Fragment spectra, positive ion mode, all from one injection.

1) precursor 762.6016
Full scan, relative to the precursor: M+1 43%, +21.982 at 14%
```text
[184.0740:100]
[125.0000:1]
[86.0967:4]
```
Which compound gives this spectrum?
Lipid PC 34:0 (C42H84NO8P, [M+H]+); chains and positions are not fixed. Confidence 0.93. Eluted at 788 s. CE 27.5.
Annotated peaks: 86.0967: C5H12N+ | 184.0740: C5H15NO4P+

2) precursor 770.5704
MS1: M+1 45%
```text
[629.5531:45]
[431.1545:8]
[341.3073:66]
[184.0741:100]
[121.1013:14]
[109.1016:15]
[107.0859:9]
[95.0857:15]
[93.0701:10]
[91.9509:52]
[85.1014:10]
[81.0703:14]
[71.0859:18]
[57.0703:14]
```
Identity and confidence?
The ion is C43H81NO8P+. Class: Glycerophospholipids. Confidence 0.99. Eluted at 786 s. CE 27.5.
Annotated peaks: 57.0703: C4H9+ | 71.0859: C5H11+ | 81.0703: C6H9+ | 85.1014: C6H13+ | 93.0701: C7H9+ | 95.0857: C7H11+ | 107.0859: C8H11+ | 109.1016: C8H13+ | 121.1013: C9H13+ | 184.0741: C5H15NO4P+ | 341.3073: C21H41O3+ | 629.5531: C41H73O4+ (loss of C2H8NO4P)

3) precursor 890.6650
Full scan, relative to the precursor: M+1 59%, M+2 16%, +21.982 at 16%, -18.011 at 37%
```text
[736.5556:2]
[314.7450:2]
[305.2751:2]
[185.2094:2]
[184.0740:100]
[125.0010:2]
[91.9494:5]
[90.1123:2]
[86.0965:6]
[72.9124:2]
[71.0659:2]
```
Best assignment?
[M+H]+ of PC 44:6, C52H92NO8P (rule-based lipid annotation). Eluted at 808 s. CE 27.5.
Annotated peaks: 86.0965: C5H12N+ | 184.0740: C5H15NO4P+

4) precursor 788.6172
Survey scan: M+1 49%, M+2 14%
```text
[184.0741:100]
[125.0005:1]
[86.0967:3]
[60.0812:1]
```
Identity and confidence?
C44H87NO8P+; most likely C44H86NO8P as [M+H]+. No structure assigned. Class: Glycerophospholipids. Confidence 0.99. Eluted at 778 s. CE 27.5.
Annotated peaks: 184.0741: C5H15NO4P+

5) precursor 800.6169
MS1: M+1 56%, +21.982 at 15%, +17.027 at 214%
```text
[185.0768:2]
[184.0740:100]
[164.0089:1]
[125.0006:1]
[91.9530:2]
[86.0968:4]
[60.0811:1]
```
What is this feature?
The ion is C45H87NO8P+. Class: Glycerophospholipids. Confidence 1.00. Eluted at 795 s. CE 27.5.
Annotated peaks: 184.0740: C5H15NO4P+

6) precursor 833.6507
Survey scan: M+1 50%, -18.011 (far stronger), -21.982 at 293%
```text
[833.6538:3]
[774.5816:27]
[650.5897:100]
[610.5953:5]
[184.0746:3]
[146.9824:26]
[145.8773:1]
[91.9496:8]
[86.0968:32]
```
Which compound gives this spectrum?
C47H91N2NaO6P+; most likely C47H91N2O6P as [M+Na]+. No structure assigned. Class: Sphingolipids. Confidence 0.99. Eluted at 804 s. CE 27.5.
Annotated peaks: 86.0968: C5H12N+ | 146.9824: C2H5NaO4P+ | 774.5816: C44H82NNaO6P+ (loss of C3H9N) | 833.6538: precursor

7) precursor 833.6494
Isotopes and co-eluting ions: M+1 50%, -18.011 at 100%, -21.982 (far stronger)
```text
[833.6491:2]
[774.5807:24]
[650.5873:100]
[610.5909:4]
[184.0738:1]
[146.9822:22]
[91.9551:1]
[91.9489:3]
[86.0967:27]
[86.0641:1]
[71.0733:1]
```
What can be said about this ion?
C47H91N2NaO6P+; most likely C47H91N2O6P as [M+Na]+. No structure assigned. Class: Sphingolipids. Confidence 0.99. Eluted at 782 s. CE 27.5.
Annotated peaks: 86.0967: C5H12N+ | 146.9822: C2H5NaO4P+ | 774.5807: C44H82NNaO6P+ (loss of C3H9N) | 833.6491: precursor

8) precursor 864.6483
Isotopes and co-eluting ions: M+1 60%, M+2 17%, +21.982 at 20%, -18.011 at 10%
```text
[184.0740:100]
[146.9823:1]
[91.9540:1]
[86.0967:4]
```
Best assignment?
C50H91NO8P+; most likely C50H90NO8P as [M+H]+. No structure assigned. Class: Glycerophospholipids. Confidence 1.00. Eluted at 798 s. CE 27.5.
Annotated peaks: 184.0740: C5H15NO4P+

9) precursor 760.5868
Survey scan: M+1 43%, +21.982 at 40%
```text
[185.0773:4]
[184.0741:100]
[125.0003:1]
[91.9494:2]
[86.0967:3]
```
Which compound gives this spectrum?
phosphatidylcholine; PC 34:1; C42H82NO8P; [M+H]+. Eluted at 788 s. CE 27.5.
Annotated peaks: 184.0741: C5H15NO4P+

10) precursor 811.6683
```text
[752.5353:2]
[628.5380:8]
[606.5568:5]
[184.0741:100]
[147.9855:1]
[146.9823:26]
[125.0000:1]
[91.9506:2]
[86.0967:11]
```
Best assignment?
Lipid SM 42:3;O2 (C47H91N2O6P, [M+H]+); chains and positions are not fixed. Confidence 0.99. Eluted at 797 s. CE 27.5.
Annotated peaks: 86.0967: C5H12N+ | 184.0741: C5H15NO4P+ | 606.5568: C35H77NO4P+

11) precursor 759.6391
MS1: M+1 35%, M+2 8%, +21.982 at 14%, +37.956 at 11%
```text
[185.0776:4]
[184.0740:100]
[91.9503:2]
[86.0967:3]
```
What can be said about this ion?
Lipid SM 38:1;O2 (C43H87N2O6P, [M+H]+); chains and positions are not fixed. Confidence 1.00. Eluted at 791 s. CE 27.5.
Annotated peaks: 184.0740: C5H15NO4P+

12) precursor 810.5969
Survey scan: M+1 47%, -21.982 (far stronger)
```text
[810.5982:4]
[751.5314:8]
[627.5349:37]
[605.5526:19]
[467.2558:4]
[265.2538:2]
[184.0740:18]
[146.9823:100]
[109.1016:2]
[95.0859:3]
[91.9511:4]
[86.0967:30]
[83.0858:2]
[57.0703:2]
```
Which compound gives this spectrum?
Lipid PC 36:1 (C44H86NO8P, [M+Na]+); chains and positions are not fixed. Another ion of the same compound would help confirm this. Confidence 0.92. Eluted at 778 s. CE 27.5.
Annotated peaks: 86.0967: C5H12N+ | 146.9823: C2H5NaO4P+ | 467.2558: C23H41NaO6P+ | 751.5314: C41H77NaO8P+ (loss of C3H9N) | 810.5982: precursor

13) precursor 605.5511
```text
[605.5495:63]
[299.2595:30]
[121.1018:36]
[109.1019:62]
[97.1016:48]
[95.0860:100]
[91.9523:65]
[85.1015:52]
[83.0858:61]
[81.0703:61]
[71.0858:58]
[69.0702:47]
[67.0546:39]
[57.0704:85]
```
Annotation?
The ion is C39H73O4+. Class: Glycerolipids. Confidence 0.99. Eluted at 802 s. CE 27.5.
Annotated peaks: 57.0704: C4H9+ | 67.0546: C5H7+ | 69.0702: C5H9+ | 71.0858: C5H11+ | 81.0703: C6H9+ | 83.0858: C6H11+ | 85.1015: C6H13+ | 95.0860: C7H11+ | 97.1016: C7H13+ | 109.1019: C8H13+ | 121.1018: C9H13+ | 299.2595: C18H35O3+ | 605.5495: precursor

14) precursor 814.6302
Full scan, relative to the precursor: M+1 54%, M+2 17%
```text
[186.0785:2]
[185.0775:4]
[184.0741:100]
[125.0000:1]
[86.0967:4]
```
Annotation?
Level 3: PC 38:2 | C46H88NO8P | [M+H]+. Only the total of carbons and double bonds is known. Eluted at 778 s. CE 27.5.
Annotated peaks: 184.0741: C5H15NO4P+

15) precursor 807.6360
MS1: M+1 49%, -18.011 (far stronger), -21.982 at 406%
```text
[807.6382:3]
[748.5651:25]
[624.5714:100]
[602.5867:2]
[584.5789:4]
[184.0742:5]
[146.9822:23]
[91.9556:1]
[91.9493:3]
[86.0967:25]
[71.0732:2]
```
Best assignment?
Lipid SM 40:2;O2 (C45H89N2O6P, [M+Na]+); chains and positions are not fixed. Confidence 0.94. Eluted at 798 s. CE 27.5.
Annotated peaks: 86.0967: C5H12N+ | 146.9822: C2H5NaO4P+ | 748.5651: C42H80NNaO6P+ (loss of C3H9N) | 807.6382: precursor

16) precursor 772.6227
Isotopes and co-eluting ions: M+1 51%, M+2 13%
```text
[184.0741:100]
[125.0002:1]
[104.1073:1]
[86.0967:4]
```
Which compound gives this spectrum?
Lipid PC O-36:2 (C44H86NO7P, [M+H]+); chains and positions are not fixed. Confidence 0.97. Eluted at 778 s. CE 27.5.
Annotated peaks: 184.0741: C5H15NO4P+

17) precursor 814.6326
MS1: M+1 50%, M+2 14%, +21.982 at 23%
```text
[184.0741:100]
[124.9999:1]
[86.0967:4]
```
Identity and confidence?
C46H89NO8P+; most likely C46H88NO8P as [M+H]+. No structure assigned. Class: Glycerophospholipids. Confidence 0.93. Eluted at 801 s. CE 27.5.
Annotated peaks: 184.0741: C5H15NO4P+

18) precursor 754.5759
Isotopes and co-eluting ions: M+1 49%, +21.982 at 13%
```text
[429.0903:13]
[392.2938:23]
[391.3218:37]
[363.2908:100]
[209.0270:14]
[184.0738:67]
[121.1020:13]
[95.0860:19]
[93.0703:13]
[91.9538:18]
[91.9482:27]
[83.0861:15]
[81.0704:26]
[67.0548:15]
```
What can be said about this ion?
The ion is C43H81NO7P+. Class: Glycerophospholipids. Confidence 1.00. Eluted at 808 s. CE 27.5.
Annotated peaks: 67.0548: C5H7+ | 81.0704: C6H9+ | 83.0861: C6H11+ | 93.0703: C7H9+ | 95.0860: C7H11+ | 121.1020: C9H13+ | 184.0738: C5H15NO4P+ | 363.2908: C23H39O3+ | 391.3218: C25H43O3+

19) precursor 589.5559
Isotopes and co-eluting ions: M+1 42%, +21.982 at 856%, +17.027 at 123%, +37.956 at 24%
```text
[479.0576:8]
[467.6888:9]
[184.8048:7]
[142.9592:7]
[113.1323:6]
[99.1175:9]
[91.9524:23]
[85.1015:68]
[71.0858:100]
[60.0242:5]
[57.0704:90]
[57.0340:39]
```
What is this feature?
The ion is C39H73O3+. Confidence 0.96. Eluted at 802 s. CE 27.5.
Annotated peaks: 57.0340: C3H5O+ | 57.0704: C4H9+ | 71.0858: C5H11+ | 85.1015: C6H13+ | 99.1175: C7H15+ | 113.1323: C8H17+

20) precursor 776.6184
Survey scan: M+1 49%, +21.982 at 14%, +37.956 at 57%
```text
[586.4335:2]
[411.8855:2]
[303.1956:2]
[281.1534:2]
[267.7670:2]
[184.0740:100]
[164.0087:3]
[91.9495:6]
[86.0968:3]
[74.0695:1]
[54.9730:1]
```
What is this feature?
phosphatidylcholine; PC 35:0; C43H86NO8P; [M+H]+. Eluted at 808 s. CE 27.5.
Annotated peaks: 184.0740: C5H15NO4P+

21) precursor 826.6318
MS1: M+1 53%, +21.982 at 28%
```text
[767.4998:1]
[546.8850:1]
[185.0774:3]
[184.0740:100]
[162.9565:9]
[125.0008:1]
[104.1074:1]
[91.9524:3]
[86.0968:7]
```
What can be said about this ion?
The ion is C47H89NO8P+. Class: Glycerophospholipids. Confidence 0.91. Eluted at 802 s. CE 27.5.
Annotated peaks: 86.0968: C5H12N+ | 184.0740: C5H15NO4P+

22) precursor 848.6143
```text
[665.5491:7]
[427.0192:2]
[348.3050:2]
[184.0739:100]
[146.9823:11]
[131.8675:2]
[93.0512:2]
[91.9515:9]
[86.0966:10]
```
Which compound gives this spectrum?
C49H87NO8P+; most likely C49H86NO8P as [M+H]+. No structure assigned. Class: Glycerophospholipids. Confidence 1.00. Eluted at 796 s. CE 27.5.
Annotated peaks: 86.0966: C5H12N+ | 184.0739: C5H15NO4P+

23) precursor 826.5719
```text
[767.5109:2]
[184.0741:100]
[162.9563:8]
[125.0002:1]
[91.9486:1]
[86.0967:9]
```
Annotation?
Lipid PC 36:1 (C44H86NO8P, [M+K]+); chains and positions are not fixed. Another ion of the same compound would help confirm this. Confidence 0.91. Eluted at 795 s. CE 27.5.
Annotated peaks: 86.0967: C5H12N+ | 162.9563: C2H5KO4P+

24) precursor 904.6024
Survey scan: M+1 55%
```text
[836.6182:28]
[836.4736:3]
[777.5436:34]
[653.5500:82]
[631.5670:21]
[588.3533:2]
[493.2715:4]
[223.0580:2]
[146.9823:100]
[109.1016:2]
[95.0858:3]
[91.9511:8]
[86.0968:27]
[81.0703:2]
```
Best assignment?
No annotation. Eluted at 798 s. CE 27.5.

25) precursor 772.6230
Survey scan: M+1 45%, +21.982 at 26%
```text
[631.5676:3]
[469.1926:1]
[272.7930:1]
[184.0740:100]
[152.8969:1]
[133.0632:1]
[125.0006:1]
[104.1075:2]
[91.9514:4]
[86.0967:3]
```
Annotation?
Level 3: PC O-36:2 | C44H86NO7P | [M+H]+. Only the total of carbons and double bonds is known. Eluted at 802 s. CE 27.5.
Annotated peaks: 184.0740: C5H15NO4P+

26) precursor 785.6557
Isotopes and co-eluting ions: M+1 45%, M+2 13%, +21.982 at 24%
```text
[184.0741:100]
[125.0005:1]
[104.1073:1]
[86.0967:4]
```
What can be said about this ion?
Lipid SM 40:2;O2 (C45H89N2O6P, [M+H]+); chains and positions are not fixed. Confidence 0.96. Eluted at 794 s. CE 27.5.
Annotated peaks: 184.0741: C5H15NO4P+

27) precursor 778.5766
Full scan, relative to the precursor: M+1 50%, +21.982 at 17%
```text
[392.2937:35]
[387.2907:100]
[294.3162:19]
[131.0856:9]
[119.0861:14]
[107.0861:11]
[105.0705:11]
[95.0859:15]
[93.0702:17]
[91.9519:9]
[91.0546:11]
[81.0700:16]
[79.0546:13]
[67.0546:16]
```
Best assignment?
The ion is C45H81NO7P+. Confidence 1.00. Eluted at 801 s. CE 27.5.
Annotated peaks: 67.0546: C5H7+ | 79.0546: C6H7+ | 81.0700: C6H9+ | 91.0546: C7H7+ | 93.0702: C7H9+ | 95.0859: C7H11+ | 105.0705: C8H9+ | 107.0861: C8H11+ | 119.0861: C9H11+ | 131.0856: C10H11+ | 294.3162: C20H40N+ | 387.2907: C25H39O3+

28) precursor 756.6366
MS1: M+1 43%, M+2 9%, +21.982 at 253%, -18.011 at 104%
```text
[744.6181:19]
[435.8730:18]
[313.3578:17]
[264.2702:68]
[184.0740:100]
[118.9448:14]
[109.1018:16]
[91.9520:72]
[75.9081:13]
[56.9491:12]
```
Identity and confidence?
HexCer 18:1;O2/20:0, C44H85NO8, [M+H]+; hexosylceramide by its class-specific fragments. Eluted at 805 s. CE 27.5.
Annotated peaks: 109.1018: C8H13+ | 264.2702: C18H34N+

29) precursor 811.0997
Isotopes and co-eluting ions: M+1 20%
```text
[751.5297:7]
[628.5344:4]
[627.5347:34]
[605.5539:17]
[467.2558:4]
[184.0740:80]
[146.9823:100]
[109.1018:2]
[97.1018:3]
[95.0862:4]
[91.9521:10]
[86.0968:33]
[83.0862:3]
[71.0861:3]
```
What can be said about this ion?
No annotation. Eluted at 783 s. CE 27.5.

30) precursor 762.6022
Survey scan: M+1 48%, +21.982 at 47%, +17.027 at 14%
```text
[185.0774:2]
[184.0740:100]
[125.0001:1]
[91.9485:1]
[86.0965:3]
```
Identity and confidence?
Lipid: PC 34:0 (C42H84NO8P, [M+H]+). Eluted at 810 s. CE 27.5.
Annotated peaks: 184.0740: C5H15NO4P+

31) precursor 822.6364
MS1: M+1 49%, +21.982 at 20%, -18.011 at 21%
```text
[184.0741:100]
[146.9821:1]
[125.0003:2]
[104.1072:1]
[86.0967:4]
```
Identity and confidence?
Lipid: PC O-40:5 (C48H88NO7P, [M+H]+). Eluted at 797 s. CE 27.5.
Annotated peaks: 86.0967: C5H12N+ | 184.0741: C5H15NO4P+

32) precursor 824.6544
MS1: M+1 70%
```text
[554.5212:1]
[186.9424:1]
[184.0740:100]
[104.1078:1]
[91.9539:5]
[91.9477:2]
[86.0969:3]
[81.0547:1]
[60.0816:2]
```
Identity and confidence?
Level 3: PC O-40:4 | C48H90NO7P | [M+H]+. Eluted at 779 s. CE 27.5.
Annotated peaks: 184.0740: C5H15NO4P+

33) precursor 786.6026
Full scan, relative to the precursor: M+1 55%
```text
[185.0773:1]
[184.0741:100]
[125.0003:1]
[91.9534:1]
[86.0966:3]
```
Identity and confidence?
Level 3: PC 36:2 | C44H84NO8P | [M+H]+. Eluted at 778 s. CE 27.5.
Annotated peaks: 184.0741: C5H15NO4P+

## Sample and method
Mass spectrometer: Thermo Q Exactive Orbitrap
Run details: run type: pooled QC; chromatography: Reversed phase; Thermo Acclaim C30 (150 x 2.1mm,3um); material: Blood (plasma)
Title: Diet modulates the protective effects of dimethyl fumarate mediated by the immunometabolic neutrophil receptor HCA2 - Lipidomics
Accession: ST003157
